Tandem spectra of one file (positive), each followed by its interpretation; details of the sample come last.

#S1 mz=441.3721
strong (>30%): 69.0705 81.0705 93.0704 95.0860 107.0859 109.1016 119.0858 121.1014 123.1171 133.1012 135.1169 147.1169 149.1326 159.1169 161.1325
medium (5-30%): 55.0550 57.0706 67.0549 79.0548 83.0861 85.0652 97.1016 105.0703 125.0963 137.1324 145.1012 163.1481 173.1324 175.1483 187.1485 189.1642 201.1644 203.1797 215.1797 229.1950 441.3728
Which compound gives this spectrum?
[M+H-2H2O]+, C30H52O4, CC(C)=CCCC(C)(O)C1CCC2(C)C1C(O)CC1C3(C)CCC(O)C(C)(C)C3C(O)CC12C, Protopanaxatriol [level 2]. Observed at 7.9 min.
Assigned peaks: m/z 441.3728 precursor | m/z 201.1644 C15H21+ | m/z 189.1642 C14H21+ | m/z 187.1485 C14H19+ | m/z 175.1483 C13H19+ | m/z 173.1324 C13H17+ | m/z 163.1481 C12H19+ | m/z 161.1325 C12H17+ | m/z 159.1169 C12H15+ | m/z 149.1326 C11H17+ | m/z 123.1171 C9H15+ | m/z 119.0858 C9H11+ | m/z 109.1016 C8H13+ | m/z 107.0859 C8H11+ | m/z 105.0703 C8H9+ | m/z 95.0860 C7H11+ | m/z 93.0704 C7H9+ | m/z 83.0861 C6H11+ | m/z 81.0705 C6H9+ | m/z 79.0548 C6H7+ | m/z 69.0705 C5H9+ | m/z 67.0549 C5H7+ | m/z 57.0706 C4H9+ | m/z 55.0550 C4H7+

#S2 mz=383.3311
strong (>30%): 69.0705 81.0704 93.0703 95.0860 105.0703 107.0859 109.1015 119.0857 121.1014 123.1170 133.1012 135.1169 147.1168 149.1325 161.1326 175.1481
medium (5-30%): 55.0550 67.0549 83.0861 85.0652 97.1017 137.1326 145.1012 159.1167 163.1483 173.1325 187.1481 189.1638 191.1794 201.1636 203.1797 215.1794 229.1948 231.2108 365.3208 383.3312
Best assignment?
24-oxocholesterol (LMST01010133), C27H44O2, [M+H-H2O]+, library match (level 2). SMILES C12CCC(C(C)CCC(=O)C(C)C)C1(C)CCC1C2CC=C2CC(O)CCC21C. Observed at 8.2 min.
Assigned peaks: m/z 383.3312 precursor | m/z 365.3208 C27H41+ (H2O lost) | m/z 229.1948 C17H25+ (C10H18O lost) | m/z 215.1794 C16H23+ (C11H20O lost) | m/z 203.1797 C15H23+ (C12H20O lost) | m/z 201.1636 C15H21+ (C12H22O lost) | m/z 189.1638 C14H21+ (C13H22O lost) | m/z 187.1481 C14H19+ (C13H24O lost) | m/z 175.1481 C13H19+ | m/z 173.1325 C13H17+ | m/z 163.1483 C12H19+ | m/z 161.1326 C12H17+ | m/z 159.1167 C12H15+ | m/z 149.1325 C11H17+ | m/z 137.1326 C10H17+ | m/z 123.1170 C9H15+ | m/z 119.0857 C9H11+ | m/z 109.1015 C8H13+ | m/z 107.0859 C8H11+ | m/z 105.0703 C8H9+ | m/z 95.0860 C7H11+ | m/z 93.0703 C7H9+ | m/z 83.0861 C6H11+ | m/z 81.0704 C6H9+ | m/z 69.0705 C5H9+ | m/z 67.0549 C5H7+

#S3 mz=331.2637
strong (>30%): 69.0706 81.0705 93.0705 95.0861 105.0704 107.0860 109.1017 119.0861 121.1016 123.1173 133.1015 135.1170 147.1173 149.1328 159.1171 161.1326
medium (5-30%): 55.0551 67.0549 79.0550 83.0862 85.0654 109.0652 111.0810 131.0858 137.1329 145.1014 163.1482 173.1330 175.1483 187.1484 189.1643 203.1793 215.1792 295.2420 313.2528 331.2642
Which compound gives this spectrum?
Level 3: C22H34O2 | [M+H]+ | FA 22:5 or isomer. The spectrum does not separate it from FA 20:5 ethyl ester. Compound class: fatty acid. Observed at 7.9 min.
Assigned peaks: m/z 331.2642 precursor | m/z 313.2528 C22H33O+ (H2O lost) | m/z 203.1793 C15H23+ (C7H12O2 lost) | m/z 189.1643 C14H21+ (C8H14O2 lost) | m/z 187.1484 C14H19+ (C8H16O2 lost) | m/z 175.1483 C13H19+ (C9H16O2 lost) | m/z 173.1330 C13H17+ (C9H18O2 lost) | m/z 163.1482 C12H19+ (C10H16O2 lost) | m/z 161.1326 C12H17+ (C10H18O2 lost) | m/z 159.1171 C12H15+ (C10H20O2 lost) | m/z 149.1328 C11H17+ (C11H18O2 lost) | m/z 137.1329 C10H17+ (C12H18O2 lost) | m/z 131.0858 C10H11+ | m/z 123.1173 C9H15+ | m/z 119.0861 C9H11+ | m/z 109.1017 C8H13+ | m/z 107.0860 C8H11+ | m/z 105.0704 C8H9+ | m/z 95.0861 C7H11+ | m/z 93.0705 C7H9+ | m/z 83.0862 C6H11+ | m/z 81.0705 C6H9+ | m/z 79.0550 C6H7+

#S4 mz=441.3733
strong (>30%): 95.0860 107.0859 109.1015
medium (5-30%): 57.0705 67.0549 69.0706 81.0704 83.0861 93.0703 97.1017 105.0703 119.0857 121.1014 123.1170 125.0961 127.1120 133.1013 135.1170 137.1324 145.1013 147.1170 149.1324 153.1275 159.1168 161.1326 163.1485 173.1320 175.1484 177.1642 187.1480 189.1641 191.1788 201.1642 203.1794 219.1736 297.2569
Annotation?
Level 3: C30H48O2 | [M+H]+ | 22-Hydoxy-2-hopen-1-one or isomer | CC(C)(O)C1CCC2(C)C1CCC1(C)C2CCC2C3(C)C(=O)C=CC(C)(C)C3CCC21C. Observed at 8.1 min.
Assigned peaks: m/z 203.1794 C15H23+ | m/z 201.1642 C15H21+ | m/z 191.1788 C14H23+ | m/z 189.1641 C14H21+ | m/z 187.1480 C14H19+ | m/z 177.1642 C13H21+ | m/z 175.1484 C13H19+ | m/z 173.1320 C13H17+ | m/z 163.1485 C12H19+ | m/z 161.1326 C12H17+ | m/z 159.1168 C12H15+ | m/z 149.1324 C11H17+ | m/z 137.1324 C10H17+ | m/z 125.0961 C8H13O+ | m/z 123.1170 C9H15+ | m/z 119.0857 C9H11+ | m/z 109.1015 C8H13+ | m/z 107.0859 C8H11+ | m/z 105.0703 C8H9+ | m/z 95.0860 C7H11+ | m/z 93.0703 C7H9+ | m/z 83.0861 C6H11+ | m/z 81.0704 C6H9+ | m/z 69.0706 C5H9+ | m/z 67.0549 C5H7+

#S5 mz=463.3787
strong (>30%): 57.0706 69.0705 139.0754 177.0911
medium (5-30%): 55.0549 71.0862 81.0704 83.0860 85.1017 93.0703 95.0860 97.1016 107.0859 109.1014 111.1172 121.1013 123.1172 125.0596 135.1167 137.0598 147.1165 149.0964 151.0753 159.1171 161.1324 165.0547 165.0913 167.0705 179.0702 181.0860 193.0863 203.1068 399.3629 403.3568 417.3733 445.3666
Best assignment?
No annotation. Observed at 8.0 min.

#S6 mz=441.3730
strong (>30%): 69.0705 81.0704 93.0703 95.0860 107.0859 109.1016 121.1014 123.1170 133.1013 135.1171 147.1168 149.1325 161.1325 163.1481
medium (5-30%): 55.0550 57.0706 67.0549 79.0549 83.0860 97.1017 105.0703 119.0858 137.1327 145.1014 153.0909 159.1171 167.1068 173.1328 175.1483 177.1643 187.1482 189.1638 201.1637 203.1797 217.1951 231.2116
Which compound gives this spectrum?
Level 2: Protopanaxatriol | C30H52O4 | [M+H-2H2O]+ | CC(C)=CCCC(C)(O)C1CCC2(C)C1C(O)CC1C3(C)CCC(O)C(C)(C)C3C(O)CC12C. Observed at 8.0 min.
Assigned peaks: m/z 201.1637 C15H21+ | m/z 189.1638 C14H21+ | m/z 187.1482 C14H19+ | m/z 175.1483 C13H19+ | m/z 173.1328 C13H17+ | m/z 163.1481 C12H19+ | m/z 161.1325 C12H17+ | m/z 159.1171 C12H15+ | m/z 149.1325 C11H17+ | m/z 123.1170 C9H15+ | m/z 119.0858 C9H11+ | m/z 109.1016 C8H13+ | m/z 107.0859 C8H11+ | m/z 105.0703 C8H9+ | m/z 95.0860 C7H11+ | m/z 93.0703 C7H9+ | m/z 83.0860 C6H11+ | m/z 81.0704 C6H9+ | m/z 79.0549 C6H7+ | m/z 69.0705 C5H9+ | m/z 67.0549 C5H7+ | m/z 57.0706 C4H9+ | m/z 55.0550 C4H7+

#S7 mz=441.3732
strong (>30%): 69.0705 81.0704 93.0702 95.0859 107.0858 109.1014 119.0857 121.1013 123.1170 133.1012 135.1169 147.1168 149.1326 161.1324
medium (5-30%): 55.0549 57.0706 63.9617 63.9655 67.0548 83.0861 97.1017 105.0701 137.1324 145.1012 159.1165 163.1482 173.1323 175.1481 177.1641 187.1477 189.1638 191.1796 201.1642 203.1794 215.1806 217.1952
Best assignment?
C30H52O4, seen as [M+H-2H2O]+. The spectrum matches Protopanaxatriol, CC(O)(CCC=C(C)C)C1CCC2(C)C1C(O)CC1C3(C)CCC(O)C(C)(C)C3C(O)CC12C (MSI level 2). Observed at 8.0 min.
Assigned peaks: m/z 201.1642 C15H21+ | m/z 189.1638 C14H21+ | m/z 187.1477 C14H19+ | m/z 175.1481 C13H19+ | m/z 173.1323 C13H17+ | m/z 163.1482 C12H19+ | m/z 161.1324 C12H17+ | m/z 159.1165 C12H15+ | m/z 149.1326 C11H17+ | m/z 123.1170 C9H15+ | m/z 119.0857 C9H11+ | m/z 109.1014 C8H13+ | m/z 107.0858 C8H11+ | m/z 105.0701 C8H9+ | m/z 95.0859 C7H11+ | m/z 93.0702 C7H9+ | m/z 83.0861 C6H11+ from *CCC=C(C)C | m/z 81.0704 C6H9+ | m/z 69.0705 C5H9+ from *CC=C(C)C | m/z 67.0548 C5H7+ | m/z 57.0706 C4H9+ from *C=C(C)C | m/z 55.0549 C4H7+ from *C=C(C)C

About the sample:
Sample origin: Euphorbiaceae
MS platform: Q-Exactive Plus
Preparation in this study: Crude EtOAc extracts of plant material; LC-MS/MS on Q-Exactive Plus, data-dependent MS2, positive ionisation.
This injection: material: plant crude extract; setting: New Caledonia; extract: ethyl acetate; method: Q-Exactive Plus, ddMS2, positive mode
Data set: New Caledonian Euphorbiaceae part2
